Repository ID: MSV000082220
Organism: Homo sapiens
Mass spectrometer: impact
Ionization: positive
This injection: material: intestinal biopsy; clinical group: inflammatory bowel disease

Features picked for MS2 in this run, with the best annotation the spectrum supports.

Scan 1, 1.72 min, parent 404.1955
> 50 %: 159.0918 [C10H11N2+]
15–50 %: 132.0825	144.0812	245.0941
4–15 %: 130.0637	160.0967	170.0582 [C8H10O4+•]	187.0857	203.0880	230.1316 [C15H18O2+•]	262.1151 [C8H16N5O5+]
Result: Likely formula C19H25N5O5 ([M+H]+, ion C19H26N5O5+). Likely class: Polypeptides. Estimated probability 0.99.
Possible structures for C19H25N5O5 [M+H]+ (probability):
CC(N)C(=O)NC(C)C(=O)NC(Cc1c[nH]c2ccccc12)C(=O)NCC(=O)O (in silico) 0.22
something else 0.78

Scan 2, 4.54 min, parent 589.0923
> 50 %: 89.0604 [C4H9O2+]	133.0861
15–50 %: 80.0552	102.0678	124.0810	146.0948	177.1130
4–15 %: 58.0434	73.0296 [C3H5O2+]	87.0447 [C4H7O2+]	111.0735 [C3H9F2N2+]	117.0906 [C6H13O2+]	131.0693	134.0899	137.0635	144.0770	155.1004	166.0898	178.1158	188.1053	221.1376	587.3255
Result: C19H19F2N8O10S+ fits the precursor and fragments; [M+H]+ of C19H18F2N8O10S. Structure not assigned.

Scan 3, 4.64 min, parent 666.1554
> 50 %: 89.0605	133.0865
15–50 %: 102.0684	124.0813	146.0945	177.1125
4–15 %: 73.0298	80.0554	87.0445 [C4H7O2+]	111.0728	115.0772	120.0817	129.1026	131.0711	134.0909	136.0757 [C8H10NO+]	144.0769	155.1002	166.0896	168.1072	178.1172	221.1394
Result: Formula only (level 4): C33H21F2N7O7, [M+H]+.
